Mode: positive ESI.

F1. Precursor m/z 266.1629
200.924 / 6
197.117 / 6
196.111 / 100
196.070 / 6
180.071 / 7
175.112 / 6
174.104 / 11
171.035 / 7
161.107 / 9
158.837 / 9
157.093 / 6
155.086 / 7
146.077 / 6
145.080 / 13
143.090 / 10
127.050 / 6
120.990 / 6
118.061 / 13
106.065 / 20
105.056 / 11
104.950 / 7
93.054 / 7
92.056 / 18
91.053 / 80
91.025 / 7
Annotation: Best structure, with high confidence: antazoline, c1ccc(CN(CC2=NCCN2)c2ccccc2)cc1 (C17H19N3, [M+H]+). Estimated probability 1.00. RT = 225 s.
Peaks: 91.053 = C7H7+ benzyl/tropylium; 106.065 = C7H8N+; 155.086 = C12H11+; 161.107 = C10H13N2+; 174.104 = C10H12N3+ (*N(CC1=NCCN1)c1ccccc1); 196.111 = C14H14N+ (*CN(Cc1ccccc1)c1ccccc1)
Ranked candidates for C17H19N3 [M+H]+: antazoline, c1ccc(CN(CC2=NCCN2)c2ccccc2)cc1, p=1.00; other, p=0.00

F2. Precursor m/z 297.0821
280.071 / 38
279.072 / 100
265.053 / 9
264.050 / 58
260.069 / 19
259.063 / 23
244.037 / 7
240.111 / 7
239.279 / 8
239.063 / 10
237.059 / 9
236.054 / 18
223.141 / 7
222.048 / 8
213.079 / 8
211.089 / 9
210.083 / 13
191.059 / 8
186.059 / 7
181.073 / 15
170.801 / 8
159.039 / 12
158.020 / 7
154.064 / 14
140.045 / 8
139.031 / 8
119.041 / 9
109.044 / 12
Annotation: Best structure, with high confidence: Flunixin, Cc1c(Nc2ncccc2C(=O)O)cccc1C(F)(F)F (C14H11F3N2O2, [M+H]+). Class: Benzene and substituted derivatives. Estimated probability 1.00. RT = 278 s.
Peaks: 109.044 = C7H6F+; 119.041 = C4H5F2N2+; 158.020 = C7H3F3N+; 159.039 = C3H6F3N2O2+; 211.089 = C10H12FN2O2+ (C4F2 lost); 213.079 = C13H10FN2+ (CH2F2O2 lost); 239.063 = C11H9F2N2O2+ (C3H3F lost); 244.037 = C14H5F3N+ (2 H2O + NH3 lost); 279.072 = C14H10F3N2O+ (H2O lost)
Ranked candidates for C14H11F3N2O2 [M+H]+: Flunixin, Cc1c(Nc2ncccc2C(=O)O)cccc1C(F)(F)F, p=1.00; other, p=0.00

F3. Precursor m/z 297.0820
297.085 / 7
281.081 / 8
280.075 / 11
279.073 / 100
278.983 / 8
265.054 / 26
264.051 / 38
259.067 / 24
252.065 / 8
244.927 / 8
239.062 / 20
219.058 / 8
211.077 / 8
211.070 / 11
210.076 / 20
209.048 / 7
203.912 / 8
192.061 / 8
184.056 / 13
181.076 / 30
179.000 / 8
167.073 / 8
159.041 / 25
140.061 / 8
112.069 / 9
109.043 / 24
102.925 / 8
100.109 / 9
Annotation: Best structure, with high confidence: Flunixin, Cc1c(Nc2ncccc2C(=O)O)cccc1C(F)(F)F (C14H11F3N2O2, [M+H]+). Estimated probability 1.00. RT = 279 s.
Peaks: 109.043 = C7H6F+; 159.041 = C8H6F3+ (*c1cccc(C(F)(F)F)c1C); 209.048 = C13H6FN2+ (CH6F2O2 lost); 219.058 = C11H8FN2O2+ (C3H4F2 lost); 239.062 = C11H9F2N2O2+ (C3H3F lost); 252.065 = C13H9F3NO+ (CH3NO lost); 265.054 = C13H8F3N2O+ (CH4O lost); 279.073 = C14H10F3N2O+ (H2O lost); 297.085 = precursor
Ranked candidates for C14H11F3N2O2 [M+H]+: Flunixin, Cc1c(Nc2ncccc2C(=O)O)cccc1C(F)(F)F, p=1.00; other, p=0.00

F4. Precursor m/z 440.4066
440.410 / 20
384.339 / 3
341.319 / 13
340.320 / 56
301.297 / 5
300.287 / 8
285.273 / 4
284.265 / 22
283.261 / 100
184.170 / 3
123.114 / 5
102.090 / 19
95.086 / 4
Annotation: Ion C27H54NO3+, likely [M+H]+ of C27H53NO3; structure open. Class: Fatty Acyls. Estimated probability 0.94. RT = 359 s.
Peaks: 102.090 = C5H12NO+; 283.261 = C18H35O2+; 300.287 = C18H38NO2+; 340.320 = C21H42NO2+; 341.319 = C25H41+ (C2H13NO3 lost); 440.410 = precursor
Ranked candidates for C27H53NO3 [M+H]+: CCCCCCCCCCCCCCCC(=O)OCCN1C(C)(C)CC(O)CC1(C)C (in silico), p=0.21; other, p=0.79

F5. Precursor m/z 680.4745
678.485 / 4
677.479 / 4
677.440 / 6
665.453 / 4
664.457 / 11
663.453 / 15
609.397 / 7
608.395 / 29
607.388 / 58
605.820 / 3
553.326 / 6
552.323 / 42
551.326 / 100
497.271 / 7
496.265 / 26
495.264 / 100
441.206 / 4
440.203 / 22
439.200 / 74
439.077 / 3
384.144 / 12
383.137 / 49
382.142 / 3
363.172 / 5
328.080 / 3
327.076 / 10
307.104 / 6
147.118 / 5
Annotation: Composition C42H67NO4P+; not identified further. Class: Organic phosphoric acids and derivatives. Estimated probability 0.94. RT = 516 s.
Peaks: 147.118 = C11H15+; 383.137 = C22H24O4P+; 439.200 = C26H32O4P+; 495.264 = C30H40O4P+; 551.326 = C34H48O4P+; 552.323 = C33H47NO4P+; 607.388 = C38H56O4P+ (C4H11N lost); 663.453 = C42H64O4P+ (NH3 lost)

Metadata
Instrument: maXis
Run type: standard
Dose: 10 µM
Extract: methanol
Data set: NIH Pharmacologically Active Library
MassIVE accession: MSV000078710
